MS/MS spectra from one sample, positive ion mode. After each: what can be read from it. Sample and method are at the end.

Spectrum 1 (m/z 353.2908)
70.0653 146 C4H8N+
95.0854 52 C7H11+
97.0759 231 C5H9N2+
112.0868 107 C5H10N3+
115.0865 103 C5H11N2O+
122.0714 104 C6H8N3+
139.0976 377 C6H11N4+
140.0815 990 C6H10N3O+
157.1083 823 C6H13N4O+
353.2906 999 C19H37N4O2+ precursor
Result: Best ion formula, uncertain: C19H37N4O2+. (p = 0.81). Eluted at 5.4 min.

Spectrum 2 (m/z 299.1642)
143.0853 291 C11H11+
157.1011 294 C12H13+
169.1011 265 C13H13+
183.1166 269 C14H15+
197.1322 472 C15H17+
207.1165 643 C16H15+ (C3H8O3 lost)
221.1323 936 C17H17+ (C2H6O3 lost)
225.1271 999 C16H17O+ (C3H6O2 lost)
239.1430 469 C17H19O+ (C2H4O2 lost)
299.1628 539 C19H23O3+ precursor
Result: Composition C19H23O3+; not identified further. (p = 1.00). Eluted at 5.2 min.

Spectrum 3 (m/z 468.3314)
70.0654 41 C4H8N+
84.0808 505 C5H10N+
95.0854 51 C7H11+
130.0861 999 C6H12NO2+
468.3317 383 C26H46NO6+ precursor
Result: Best ion formula, uncertain: C26H46NO6+. (p = 0.53). Eluted at 5.9 min.

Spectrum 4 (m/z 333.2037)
67.0545 78 C5H7+
81.0700 120 C6H9+
93.0698 59 C7H9+
95.0854 70 C7H11+
107.0853 51 C8H11+
131.0857 47 C10H11+
145.1011 51 C11H13+
189.1640 44 C14H21+
301.2150 59
333.2036 999 C18H30NaO4+ precursor
Result: Composition C18H30NaO4+; not identified further. Another ion of the same compound would help confirm this. (p = 0.97). Eluted at 6.1 min.

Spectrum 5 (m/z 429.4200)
69.0702 198 C5H9+
70.0654 76 C4H8N+
72.0810 661 C4H10N+
81.0700 67 C6H9+
95.0854 52 C7H11+
109.1012 53 C8H13+
140.1433 999 C9H18N+
149.1324 55 C11H17+
344.3312 73 C24H42N+ (C5H11N lost)
429.4205 191 C29H53N2+ precursor
Result: Composition C29H53N2+; not identified further. (p = 0.98). Eluted at 5.4 min.

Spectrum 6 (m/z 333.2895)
73.0398 154 C2H5N2O+
95.0853 60 C7H11+
109.1013 97 C8H13+
141.1023 142 C7H13N2O+
149.1324 125 C11H17+
163.1476 96 C12H19+
177.1631 62 C13H21+
273.2565 103 C20H33+ (CH4N2O lost)
316.2635 109 C21H34NO+ (NH3 lost)
333.2895 999 C21H37N2O+ precursor
Result: Likely formula C21H36N2O ([M+H]+, ion C21H37N2O+). Class: Prenol lipids. (p = 0.83). Eluted at 5.8 min.
Candidates for C21H36N2O [M+H]+, with the chance of each: 3,7,11,15-tetramethylhexadeca-2,6,10,14-tetraenylurea, CC(C)=CCCC(C)=CCCC(C)=CCCC(C)=CCNC(N)=O, p=0.21; C=C1CCC2C(C)(C)CCCC2(C)C1CCC(C)=CCNC(N)=O (in silico), p=0.03; other, p=0.76

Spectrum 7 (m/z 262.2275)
60.0560 121
69.0701 110 C5H9+
81.0700 53 C6H9+
93.0697 34 C7H9+
100.1120 56 C6H14N+
105.0701 36 C8H9+
109.1012 32 C8H13+
119.0854 44 C9H11+
138.1024 45 C7H12N3+
262.2275 999 C16H28N3+ precursor
Result: Precursor ion composition C16H28N3+; no structure assigned. Eluted at 5.2 min.

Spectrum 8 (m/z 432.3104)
91.0540 189 C7H7+
93.0698 125 C7H9+
95.0854 180 C7H11+
96.0806 129 C6H10N+
119.0853 787 C9H11+
147.1165 256 C11H15+
189.1270 186 C13H17O+
396.2891 999 C26H38NO2+ (2 H2O lost)
414.2994 176 C26H40NO3+ (H2O lost)
432.3091 237 C26H42NO4+ precursor
Result: Composition C26H42NO4+; not identified further. (p = 1.00). Eluted at 5.4 min.

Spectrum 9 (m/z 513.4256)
55.0547 70 C4H7+
69.0702 81 C5H9+
81.0699 209 C6H9+
83.0856 96 C6H11+
86.0964 760 C5H12N+
95.0854 150 C7H11+
97.1011 96 C7H13+
132.1017 999 C6H14NO2+
135.1172 125 C10H15+
149.1320 90 C11H17+
Result: Composition C29H57N2O5+; not identified further. Class: Carboxylic acids and derivatives. (p = 0.94). Eluted at 5.0 min.

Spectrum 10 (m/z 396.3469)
69.0701 85 C5H9+
81.0699 243 C6H9+
84.0808 120
85.1011 109 C6H13+
95.0854 188 C7H11+
100.1119 999 C6H14N+
109.1010 80 C8H13+
137.1322 83 C10H17+
146.1173 998 C7H16NO2+
360.3257 178
Result: Level 3: related to FA 17:1 amide of leucine, with +CH2 (+14.0157 Da). That gives C24H45NO3 ([M+H]+). Suggests one more CH2 (methylated form or homolog). Treat the relationship as a lead only. Eluted at 5.4 min.

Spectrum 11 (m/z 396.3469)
69.0701 48 C5H9+
81.0699 93 C6H9+
95.0854 117 C7H11+
97.1011 41 C7H13+
100.1119 785 C6H14N+
135.1167 90 C10H15+
146.1174 999 C7H16NO2+
249.8495 42
251.8475 44
Result: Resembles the [M+H]+ spectrum of FA 17:1 amide of leucine (m/z 382.3316); the precursor differs by +CH2. That gives C24H45NO3 ([M+H]+). Likely change: one more CH2 (methylated form or homolog). Eluted at 5.0 min.

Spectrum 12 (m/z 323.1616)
81.0698 33 C6H9+
133.1009 32 C10H13+
151.1116 23 C10H15O+
159.1164 24 C12H15+
221.1327 37 C17H17+
221.1534 430 C14H21O2+
234.1420 24
249.1627 27 C19H21+ (H3NaO3 lost)
263.1783 29
323.1619 999 C19H24NaO3+ precursor
Result: Composition C19H24NaO3+; not identified further. Another ion of the same compound would help confirm this. (p = 0.96). Eluted at 6.4 min.

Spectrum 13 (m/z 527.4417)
69.0701 186 C5H9+
81.0700 313 C6H9+
86.0964 958 C5H12N+
95.0854 297 C7H11+
97.1012 136 C7H13+
100.1119 604 C6H14N+
132.1017 999 C6H14NO2+
135.1168 198 C10H15+
137.1322 126 C10H17+
146.1173 732 C7H16NO2+
Result: Formula only (level 4): C30H58N2O5, [M+H]+. Eluted at 5.3 min.

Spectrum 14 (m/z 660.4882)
57.0703 244 C4H9+
71.0858 226 C5H11+
73.0649 77 C4H9O+
85.1012 272 C6H13+
87.0439 101 C4H7O2+
89.0596 999 C4H9O2+
117.0908 87 C6H13O2+
133.0858 469 C6H13O3+
177.1120 130 C8H17O4+
229.2162 55 C14H29O2+
Result: Likely formula C32H66O12 ([M+NH4]+, ion C32H70NO12+). Class: Organooxygen compounds. (p = 0.99). Eluted at 6.3 min.
Candidates for C32H66O12 [M+NH4]+, with the chance of each: CCCCCCCCCCOCCOCCOCCOCCOCCOCCOCCOCCOCCOCCOCCO, p=0.58; other, p=0.42

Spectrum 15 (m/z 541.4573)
69.0701 112 C5H9+
81.0699 172 C6H9+
83.0855 69 C6H11+
95.0854 165 C7H11+
97.1010 81 C7H13+
100.1119 841 C6H14N+
135.1166 105 C10H15+
137.1322 74 C10H17+
146.1173 999 C7H16NO2+
149.1323 78 C11H17+
Result: Formula only (level 4): C31H60N2O5, [M+H]+. Eluted at 5.3 min.

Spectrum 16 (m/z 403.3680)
84.0808 428 C5H10N+
114.0912 290 C6H12NO+
131.1177 97 C6H15N2O+
143.1177 999 C7H15N2O+
403.3672 380 C26H47N2O+ precursor
Result: Likely formula C26H46N2O ([M+H]+, ion C26H47N2O+). Class: Prenol lipids. (p = 0.97). Eluted at 5.7 min.
Candidates for C26H46N2O [M+H]+, with the chance of each: CC(=O)NCCCCNCC=C(C)CCC=C(C)CCC=C(C)CCC=C(C)C (in silico), p=0.10; C=C1CCC2C(C)(C)CCCC2(C)C1CCC(C)=CCNCCCCNC(C)=O (in silico), p=0.03; other, p=0.87

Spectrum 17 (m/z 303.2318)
91.0540 176 C7H7+
93.0699 135 C7H9+
105.0698 135 C8H9+
121.1010 222 C9H13+
149.0595 999 C9H9O2+
149.0959 158 C10H13O+
177.0908 242 C11H13O2+
191.1064 511 C12H15O2+
271.1690 416
303.2311 493 C20H31O2+ precursor
Result: Composition C20H31O2+; not identified further. (p = 1.00). Eluted at 6.3 min.

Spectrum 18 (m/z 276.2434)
60.0560 321
70.0654 67 C4H8N+
84.0556 30 C3H6N3+
84.0807 29 C5H10N+
105.0698 33 C8H9+
124.0868 20 C6H10N3+
133.1009 53 C10H13+
217.1949 105 C16H25+ (CH5N3 lost)
234.2215 46 C16H28N+ (CH2N2 lost)
276.2433 999 C17H30N3+ precursor
Result: Likely formula C17H29N3 ([M+H]+, ion C17H30N3+). (p = 0.92). Eluted at 5.3 min.
Candidates for C17H29N3 [M+H]+, with the chance of each: CCCCCC=C1C(C)CC2CCC3NC(N)=NC1C23, p=0.35; CCCCC1C2=C3C(CCC3NC(N)=N2)CC1CCC, p=0.09; other, p=0.56

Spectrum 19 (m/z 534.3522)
86.0964 141 C5H12N+
104.1068 999 C5H14NO+
475.2790 524 C22H45NaO7P+ (C3H9N lost)
534.3496 41 C25H54NNaO7P+ precursor
Result: Likely formula C25H54NO7P ([M+Na]+, ion C25H54NNaO7P+). Class: Glycerophospholipids. (p = 0.99). Eluted at 6.2 min.
Candidates for C25H54NO7P [M+Na]+, with the chance of each: 1-O-(2-methoxyhexadecyl)-glycerol-3-phosphocholine, CCCCCCCCCCCCCCC(COCC(O)COP(=O)([O-])OCC[N+](C)(C)C)OC, p=0.30; CCCCCCCCCCCCCCCC(C)(O)OCC(O)COP(=O)([O-])OCC[N+](C)(C)C, p=0.06; CCCCCCCCCCCCCCC(O)COCC(COP(=O)([O-])OCC[N+](C)(C)C)OC, p=0.06; other, p=0.58

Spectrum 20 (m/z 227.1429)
90.9766 234
131.0855 212 C10H11+ (C6H8O lost)
156.0933 326 C12H12+•
157.1010 223 C12H13+ (C4H6O lost)
171.1165 350 C13H15+ (C3H4O lost)
194.1083 184 C15H14+•
199.1113 332 C14H15O+ (C2H4 lost)
209.1323 462 C16H17+ (H2O lost)
212.0829 281
227.1427 999 C16H19O+ precursor
Result: Composition C16H19O+; not identified further. (p = 1.00). Eluted at 5.7 min.

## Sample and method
Source given for the study: environmental samples
Acquired on: Q Exactive
Method: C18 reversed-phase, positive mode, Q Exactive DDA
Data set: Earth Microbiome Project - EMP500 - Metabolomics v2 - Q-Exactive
